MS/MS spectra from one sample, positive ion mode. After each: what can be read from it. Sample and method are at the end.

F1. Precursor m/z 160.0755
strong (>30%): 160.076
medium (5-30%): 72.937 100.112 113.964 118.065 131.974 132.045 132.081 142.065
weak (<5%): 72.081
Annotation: Composition C10H10NO+; not identified further. Estimated probability 1.00. RT 1.8 min.
Ranked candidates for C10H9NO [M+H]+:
- Indole-3-acetaldehyde, O=CCc1c[nH]c2ccccc12: 33%
- not listed: 67%
Peaks:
- 118.065 C8H8N+
- 132.045 C8H6NO+
- 132.081 C9H10N+
- 142.065 C10H8N+
- 160.076 C10H10NO+ (precursor)

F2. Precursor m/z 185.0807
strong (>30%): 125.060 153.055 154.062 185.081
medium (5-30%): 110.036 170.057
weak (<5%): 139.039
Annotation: Putatively 3,4,5-Trimethoxyphenol (C9H12O4, [M+H]+): COc1cc(O)cc(OC)c1OC. Compound class: Benzenoids / Phenols. RT 1.8 min.
Peaks:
- 125.060 C7H9O2+
- 139.039 C7H7O3+
- 153.055 C8H9O3+
- 154.062 C8H10O3+•
- 185.081 C9H13O4+ (precursor)

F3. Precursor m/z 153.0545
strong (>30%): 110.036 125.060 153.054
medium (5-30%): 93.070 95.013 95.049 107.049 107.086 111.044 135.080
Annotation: Composition C8H9O3+; not identified further. May be an in-source fragment. Estimated probability 1.00. RT 1.8 min.
Peaks:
- 95.013 C5H3O2+
- 95.049 C6H7O+
- 107.049 C7H7O+
- 110.036 C6H6O2+•
- 111.044 C6H7O2+
- 125.060 C7H9O2+
- 153.054 C8H9O3+ (precursor)

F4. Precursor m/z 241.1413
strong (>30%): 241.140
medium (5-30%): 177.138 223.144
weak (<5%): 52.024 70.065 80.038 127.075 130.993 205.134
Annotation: Not annotated. RT 1.9 min.

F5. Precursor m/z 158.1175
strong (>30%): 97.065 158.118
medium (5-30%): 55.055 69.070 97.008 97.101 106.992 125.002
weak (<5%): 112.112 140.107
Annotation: Composition C8H16NO2+; not identified further. Estimated probability 1.00. RT 2.0 min.
Peaks:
- 55.055 C4H7+
- 69.070 C5H9+
- 97.065 C6H9O+
- 97.101 C7H13+
- 112.112 C7H14N+
- 140.107 C8H14NO+
- 158.118 C8H16NO2+ (precursor)

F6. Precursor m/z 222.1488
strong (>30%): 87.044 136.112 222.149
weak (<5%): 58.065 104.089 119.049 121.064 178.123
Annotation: Composition C13H20NO2+; not identified further. Estimated probability 0.99. RT 2.0 min.
Peaks:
- 58.065 C3H8N+
- 87.044 C4H7O2+
- 119.049 C8H7O+
- 121.064 C8H9O+
- 136.112 C9H14N+
- 178.123 C11H16NO+
- 222.149 C13H20NO2+ (precursor)

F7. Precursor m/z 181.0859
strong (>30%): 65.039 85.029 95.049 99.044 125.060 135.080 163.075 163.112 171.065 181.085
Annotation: Composition C10H13O3+; not identified further. Estimated probability 0.99. RT 2.1 min.
Peaks:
- 65.039 C5H5+
- 85.029 C4H5O2+
- 95.049 C6H7O+
- 99.044 C5H7O2+
- 125.060 C7H9O2+
- 135.080 C9H11O+
- 163.075 C10H11O2+
- 181.085 C10H13O3+ (precursor)

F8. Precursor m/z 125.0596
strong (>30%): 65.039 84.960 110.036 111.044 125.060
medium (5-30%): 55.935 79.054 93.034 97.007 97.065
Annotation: Composition C7H9O2+; not identified further. Estimated probability 1.00. RT 2.1 min.
Peaks:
- 65.039 C5H5+
- 79.054 C6H7+
- 93.034 C6H5O+
- 97.065 C6H9O+
- 110.036 C6H6O2+•
- 111.044 C6H7O2+
- 125.060 C7H9O2+ (precursor)

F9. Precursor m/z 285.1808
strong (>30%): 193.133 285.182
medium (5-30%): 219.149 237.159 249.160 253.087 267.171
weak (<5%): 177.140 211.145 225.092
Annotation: Composition C14H25N2O4+; not identified further. Estimated probability 0.95. RT 2.1 min.
Peaks:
- 193.133 C11H17N2O+
- 211.145 C11H19N2O2+
- 219.149 C13H19N2O+
- 237.159 C13H21N2O2+
- 249.160 C14H21N2O2+
- 267.171 C14H23N2O3+
- 285.182 C14H25N2O4+ (precursor)

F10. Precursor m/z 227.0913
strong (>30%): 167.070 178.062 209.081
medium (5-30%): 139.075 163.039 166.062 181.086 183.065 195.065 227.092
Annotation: Composition C11H15O5+; not identified further. Estimated probability 1.00. RT 2.1 min.
Peaks:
- 139.075 C8H11O2+
- 163.039 C9H7O3+
- 166.062 C9H10O3+•
- 167.070 C9H11O3+
- 178.062 C10H10O3+•
- 181.086 C10H13O3+
- 183.065 C9H11O4+
- 195.065 C10H11O4+
- 209.081 C11H13O4+
- 227.092 C11H15O5+ (precursor)

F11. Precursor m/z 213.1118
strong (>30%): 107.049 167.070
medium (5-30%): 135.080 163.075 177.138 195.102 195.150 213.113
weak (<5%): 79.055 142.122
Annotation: Composition C11H17O4+; not identified further. Class: Phenols. Estimated probability 1.00. RT 2.1 min.
Peaks:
- 79.055 C6H7+
- 107.049 C7H7O+
- 135.080 C9H11O+
- 163.075 C10H11O2+
- 167.070 C9H11O3+
- 195.102 C11H15O3+
- 213.113 C11H17O4+ (precursor)

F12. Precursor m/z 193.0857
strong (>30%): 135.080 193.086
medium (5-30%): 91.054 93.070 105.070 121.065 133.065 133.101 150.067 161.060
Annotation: Composition C11H13O3+; not identified further. Estimated probability 1.00. RT 2.2 min.
Peaks:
- 91.054 C7H7+
- 93.070 C7H9+
- 105.070 C8H9+
- 121.065 C8H9O+
- 133.065 C9H9O+
- 135.080 C9H11O+
- 150.067 C9H10O2+•
- 161.060 C10H9O2+
- 193.086 C11H13O3+ (precursor)

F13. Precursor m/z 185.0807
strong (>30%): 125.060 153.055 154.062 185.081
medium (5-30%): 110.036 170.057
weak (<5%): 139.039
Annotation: [M+H]+ of 3,4,5-Trimethoxyphenol (C9H12O4); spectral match. COc1cc(O)cc(OC)c1OC. Compound class: Benzenoids > Phenols. RT 2.2 min.
Peaks:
- 125.060 C7H9O2+
- 139.039 C7H7O3+
- 153.055 C8H9O3+
- 154.062 C8H10O3+•
- 185.081 C9H13O4+ (precursor)

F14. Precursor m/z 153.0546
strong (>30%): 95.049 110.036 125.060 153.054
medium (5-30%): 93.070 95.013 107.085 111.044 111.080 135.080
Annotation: Composition C8H9O3+; not identified further. May be an in-source fragment. Estimated probability 1.00. Co-elutes with F13, which gives this ion as a fragment: possibly formed in the source. RT 2.2 min.
Peaks:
- 95.013 C5H3O2+
- 95.049 C6H7O+
- 110.036 C6H6O2+•
- 111.044 C6H7O2+
- 125.060 C7H9O2+
- 153.054 C8H9O3+ (precursor)

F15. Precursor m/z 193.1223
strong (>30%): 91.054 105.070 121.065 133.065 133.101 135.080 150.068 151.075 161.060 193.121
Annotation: Composition C12H17O2+; not identified further. Estimated probability 1.00. RT 2.2 min.
Peaks:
- 91.054 C7H7+
- 105.070 C8H9+
- 121.065 C8H9O+
- 133.065 C9H9O+
- 135.080 C9H11O+
- 150.068 C9H10O2+•
- 151.075 C9H11O2+
- 193.121 C12H17O2+ (precursor)

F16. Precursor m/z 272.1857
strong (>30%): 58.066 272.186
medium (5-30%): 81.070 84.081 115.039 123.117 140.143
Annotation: Ion C14H26NO4+, likely [M+H]+ of C14H25NO4; structure open. Class: Fatty Acyls. Estimated probability 0.98. RT 2.2 min.
Ranked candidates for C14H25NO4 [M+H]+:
- COC(=O)CCC(=O)OC1CC(C)(C)NC(C)(C)C1: 25%
- CC1(C)CC(OC(=O)CCCC(=O)O)CC(C)(C)N1: 23%
- CC(CC(=O)OC1CC(C)(C)NC(C)(C)C1)C(=O)O: 4%
- not listed: 48%
Peaks:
- 58.066 C3H8N+
- 81.070 C6H9+
- 84.081 C5H10N+
- 115.039 C5H7O3+
- 123.117 C9H15+
- 140.143 C9H18N+
- 272.186 C14H26NO4+ (precursor)

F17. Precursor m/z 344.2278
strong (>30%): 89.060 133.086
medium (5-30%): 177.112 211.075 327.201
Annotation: [M+NH4]+ of C14H30O8: heptaethylene glycol, OCCOCCOCCOCCOCCOCCOCCO. Class: Organooxygen compounds. Estimated probability 0.96. RT 2.2 min.
Ranked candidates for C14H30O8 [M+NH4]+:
- heptaethylene glycol, OCCOCCOCCOCCOCCOCCOCCO: 96%
- not listed: 4%
Peaks:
- 89.060 C4H9O2+ from *CCOCCO
- 177.112 C8H17O4+ from *CCOCCOCCOCCO
- 327.201 C14H31O8+

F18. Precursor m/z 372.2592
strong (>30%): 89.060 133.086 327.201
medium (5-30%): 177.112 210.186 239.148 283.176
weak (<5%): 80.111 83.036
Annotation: Ion C16H38NO8+, likely [M+NH4]+ of C16H34O8; structure open. Class: Organooxygen compounds. Estimated probability 0.94. RT 2.2 min.
Ranked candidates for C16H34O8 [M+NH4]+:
- CCOCCOCCOCCOCCOCCOCCOCCO: 20%
- not listed: 80%
Peaks:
- 89.060 C4H9O2+
- 177.112 C8H17O4+
- 210.186 C13H24NO+
- 239.148 C10H23O6+
- 327.201 C14H31O8+

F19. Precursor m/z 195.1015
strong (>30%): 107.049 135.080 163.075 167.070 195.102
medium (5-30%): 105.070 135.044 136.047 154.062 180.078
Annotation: Composition C11H15O3+; not identified further. Estimated probability 1.00. RT 2.3 min.
Peaks:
- 105.070 C8H9+
- 107.049 C7H7O+
- 135.044 C8H7O2+
- 135.080 C9H11O+
- 163.075 C10H11O2+
- 167.070 C9H11O3+
- 195.102 C11H15O3+ (precursor)

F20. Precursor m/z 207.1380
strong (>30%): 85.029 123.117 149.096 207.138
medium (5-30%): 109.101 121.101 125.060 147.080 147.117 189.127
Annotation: Composition C13H19O2+; not identified further. Estimated probability 0.99. RT 2.3 min.
Peaks:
- 85.029 C4H5O2+
- 109.101 C8H13+
- 123.117 C9H15+
- 125.060 C7H9O2+
- 147.080 C10H11O+
- 149.096 C10H13O+
- 189.127 C13H17O+
- 207.138 C13H19O2+ (precursor)

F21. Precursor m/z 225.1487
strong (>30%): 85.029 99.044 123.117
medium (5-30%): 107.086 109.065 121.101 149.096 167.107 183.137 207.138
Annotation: Composition C13H21O3+; not identified further. Estimated probability 1.00. RT 2.3 min.
Peaks:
- 85.029 C4H5O2+
- 99.044 C5H7O2+
- 107.086 C8H11+
- 109.065 C7H9O+
- 123.117 C9H15+
- 149.096 C10H13O+
- 167.107 C10H15O2+
- 183.137 C11H19O2+
- 207.138 C13H19O2+

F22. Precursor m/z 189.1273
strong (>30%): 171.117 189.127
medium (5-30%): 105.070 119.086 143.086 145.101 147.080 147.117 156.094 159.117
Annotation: Composition C13H17O+; not identified further. Estimated probability 1.00. RT 2.3 min.
Peaks:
- 105.070 C8H9+
- 119.086 C9H11+
- 143.086 C11H11+
- 147.080 C10H11O+
- 156.094 C12H12+•
- 159.117 C12H15+
- 171.117 C13H15+
- 189.127 C13H17O+ (precursor)

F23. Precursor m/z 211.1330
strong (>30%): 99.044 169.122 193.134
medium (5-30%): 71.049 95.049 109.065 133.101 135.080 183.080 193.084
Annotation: Composition C12H19O3+; not identified further. Estimated probability 1.00. RT 2.3 min.
Peaks:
- 71.049 C4H7O+
- 95.049 C6H7O+
- 99.044 C5H7O2+
- 109.065 C7H9O+
- 135.080 C9H11O+
- 169.122 C10H17O2+

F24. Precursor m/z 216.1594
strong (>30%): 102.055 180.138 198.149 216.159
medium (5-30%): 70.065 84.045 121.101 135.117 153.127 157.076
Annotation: Ion C11H22NO3+, likely [M+H]+ of C11H21NO3; structure open. Estimated probability 0.72. RT 2.3 min.
Peaks:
- 70.065 C4H8N+
- 84.045 C4H6NO+
- 102.055 C4H8NO2+
- 135.117 C10H15+
- 153.127 C10H17O+
- 180.138 C11H18NO+
- 198.149 C11H20NO2+
- 216.159 C11H22NO3+ (precursor)

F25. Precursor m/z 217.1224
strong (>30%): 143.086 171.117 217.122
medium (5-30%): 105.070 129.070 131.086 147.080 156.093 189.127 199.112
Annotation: Composition C14H17O2+; not identified further. Estimated probability 1.00. RT 2.4 min.
Peaks:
- 105.070 C8H9+
- 129.070 C10H9+
- 131.086 C10H11+
- 143.086 C11H11+
- 147.080 C10H11O+
- 171.117 C13H15+
- 189.127 C13H17O+
- 199.112 C14H15O+
- 217.122 C14H17O2+ (precursor)

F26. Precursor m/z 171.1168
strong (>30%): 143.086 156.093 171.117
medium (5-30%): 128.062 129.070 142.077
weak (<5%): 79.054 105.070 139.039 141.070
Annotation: Composition C13H15+; not identified further. Estimated probability 0.99. RT 2.4 min.
Peaks:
- 128.062 C10H8+•
- 129.070 C10H9+
- 142.077 C11H10+•
- 143.086 C11H11+
- 156.093 C12H12+•
- 171.117 C13H15+ (precursor)

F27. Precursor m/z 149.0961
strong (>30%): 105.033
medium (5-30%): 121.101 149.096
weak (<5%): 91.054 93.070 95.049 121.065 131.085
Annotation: Composition C10H13O+; not identified further. Estimated probability 1.00. RT 2.4 min.
Peaks:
- 105.033 C7H5O+
- 149.096 C10H13O+ (precursor)

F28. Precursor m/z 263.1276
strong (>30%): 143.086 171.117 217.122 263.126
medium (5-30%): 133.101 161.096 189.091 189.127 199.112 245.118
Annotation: Composition C15H19O4+; not identified further. Class: Prenol lipids. Estimated probability 1.00. RT 2.4 min.
Peaks:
- 143.086 C11H11+
- 161.096 C11H13O+
- 171.117 C13H15+
- 189.091 C12H13O2+
- 189.127 C13H17O+
- 199.112 C14H15O+
- 217.122 C14H17O2+
- 245.118 C15H17O3+
- 263.126 C15H19O4+ (precursor)

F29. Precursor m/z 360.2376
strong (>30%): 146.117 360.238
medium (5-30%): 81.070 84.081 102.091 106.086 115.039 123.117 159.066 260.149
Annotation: Ion C18H34NO6+, likely [M+H]+ of C18H33NO6; structure open. Estimated probability 0.97. RT 2.5 min.
Ranked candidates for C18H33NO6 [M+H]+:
- COC(=O)CCC(=O)OC1CC(C)(C)N(OCC(C)(C)O)C(C)(C)C1: 4%
- CC(C)(O)CON1C(C)(C)CC(OC(=O)CCCC(=O)O)CC1(C)C: 3%
- CC1(C)CC(O)CC(C)(C)N1CCOCCOC(=O)CCCC(=O)O (in silico): 3%
- not listed: 90%
Peaks:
- 81.070 C6H9+
- 84.081 C5H10N+
- 102.091 C5H12NO+
- 106.086 C4H12NO2+
- 115.039 C5H7O3+
- 123.117 C9H15+
- 146.117 C7H16NO2+
- 159.066 C7H11O4+
- 260.149 C12H22NO5+
- 360.238 C18H34NO6+ (precursor)

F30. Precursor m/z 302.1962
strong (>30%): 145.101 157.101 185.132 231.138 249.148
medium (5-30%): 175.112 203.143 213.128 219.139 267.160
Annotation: Ion C15H28NO5+, likely [M+NH4]+ of C15H24O5; structure open. Class: Prenol lipids. Estimated probability 0.99. RT 2.5 min.
Peaks:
- 157.101 C12H13+
- 175.112 C12H15O+
- 185.132 C14H17+
- 203.143 C14H19O+
- 213.128 C15H17O+
- 231.138 C15H19O2+
- 249.148 C15H21O3+
- 267.160 C15H23O4+

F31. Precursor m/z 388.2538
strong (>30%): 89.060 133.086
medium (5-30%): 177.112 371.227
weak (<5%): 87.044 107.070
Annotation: [M+NH4]+ of C16H34O9: Octaethylene glycol, OCCOCCOCCOCCOCCOCCOCCOCCO. Class: Organooxygen compounds. Estimated probability 0.91. RT 2.5 min.
Ranked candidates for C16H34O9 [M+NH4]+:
- Octaethylene glycol, OCCOCCOCCOCCOCCOCCOCCOCCO: 91%
- not listed: 9%
Peaks:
- 89.060 C4H9O2+ from *CCOCCO
- 177.112 C8H17O4+ from *CCOCCOCCOCCO
- 371.227 C16H35O9+

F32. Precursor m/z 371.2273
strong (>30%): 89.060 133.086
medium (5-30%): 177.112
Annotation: [M+H]+ of C16H34O9: Octaethylene glycol, OCCOCCOCCOCCOCCOCCOCCOCCO. Class: Organooxygen compounds. Estimated probability 0.92. RT 2.5 min.
Ranked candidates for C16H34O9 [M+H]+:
- Octaethylene glycol, OCCOCCOCCOCCOCCOCCOCCOCCO: 92%
- not listed: 8%
Peaks:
- 89.060 C4H9O2+ from *CCOCCO
- 177.112 C8H17O4+ from *CCOCCOCCOCCO

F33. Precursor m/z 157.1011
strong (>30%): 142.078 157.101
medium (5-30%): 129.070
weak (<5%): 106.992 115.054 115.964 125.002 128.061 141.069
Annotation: Composition C12H13+; not identified further. Estimated probability 1.00. RT 2.5 min.
Peaks:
- 129.070 C10H9+
- 141.069 C11H9+
- 142.078 C11H10+•
- 157.101 C12H13+ (precursor)

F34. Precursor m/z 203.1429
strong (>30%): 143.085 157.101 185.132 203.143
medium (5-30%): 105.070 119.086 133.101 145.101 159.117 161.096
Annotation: Composition C14H19O+; not identified further. Estimated probability 1.00. Possibly an in-source product of F30. RT 2.5 min.
Peaks:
- 105.070 C8H9+
- 119.086 C9H11+
- 143.085 C11H11+
- 157.101 C12H13+
- 159.117 C12H15+
- 161.096 C11H13O+
- 185.132 C14H17+
- 203.143 C14H19O+ (precursor)

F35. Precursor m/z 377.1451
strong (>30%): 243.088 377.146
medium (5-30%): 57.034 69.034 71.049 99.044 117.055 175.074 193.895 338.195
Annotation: Formula C17H20N4O6, ion [M+H]+. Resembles Riboflavin (c1(C)cc2nc3c(=O)[nH]c(=O)nc-3n(CC(O)C(O)C(O)CO)c2cc1C) but not peak for peak; possibly an isomer. Class: Organoheterocyclic compounds / Pteridines and derivatives. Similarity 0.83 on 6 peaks. RT 2.5 min.
Peaks:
- 57.034 C3H5O+
- 69.034 C4H5O+
- 71.049 C4H7O+
- 99.044 C5H7O2+
- 117.055 C5H9O3+
- 243.088 C12H11N4O2+
- 377.146 C17H21N4O6+ (precursor)

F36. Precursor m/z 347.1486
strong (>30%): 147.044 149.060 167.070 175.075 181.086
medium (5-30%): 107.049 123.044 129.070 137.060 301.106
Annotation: Composition C19H23O6+; not identified further. Estimated probability 1.00. RT 2.6 min.
Peaks:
- 107.049 C7H7O+
- 123.044 C7H7O2+
- 129.070 C10H9+
- 137.060 C8H9O2+
- 147.044 C9H7O2+
- 149.060 C9H9O2+
- 167.070 C9H11O3+
- 175.075 C11H11O2+
- 181.086 C10H13O3+
- 301.106 C17H17O5+

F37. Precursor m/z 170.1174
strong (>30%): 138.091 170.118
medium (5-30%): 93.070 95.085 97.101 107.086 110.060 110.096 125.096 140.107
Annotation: Composition C9H16NO2+; not identified further. Estimated probability 1.00. RT 2.6 min.
Peaks:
- 93.070 C7H9+
- 95.085 C7H11+
- 97.101 C7H13+
- 107.086 C8H11+
- 110.060 C6H8NO+
- 110.096 C7H12N+
- 125.096 C8H13O+
- 138.091 C8H12NO+
- 140.107 C8H14NO+
- 170.118 C9H16NO2+ (precursor)

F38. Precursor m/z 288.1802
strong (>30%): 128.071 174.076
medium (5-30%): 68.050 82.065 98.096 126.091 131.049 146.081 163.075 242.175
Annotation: Ion C14H26NO5+, likely [M+H]+ of C14H25NO5; structure open. Class: Carboxylic acids and derivatives. Estimated probability 0.96. RT 2.6 min.
Peaks:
- 68.050 C4H6N+
- 82.065 C5H8N+
- 98.096 C6H12N+
- 126.091 C7H12NO+
- 128.071 C6H10NO2+
- 131.049 C9H7O+
- 146.081 C6H12NO3+
- 174.076 C7H12NO4+
- 242.175 C13H24NO3+

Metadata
Source given for the study: environmental samples
MS platform: Q Exactive
Sample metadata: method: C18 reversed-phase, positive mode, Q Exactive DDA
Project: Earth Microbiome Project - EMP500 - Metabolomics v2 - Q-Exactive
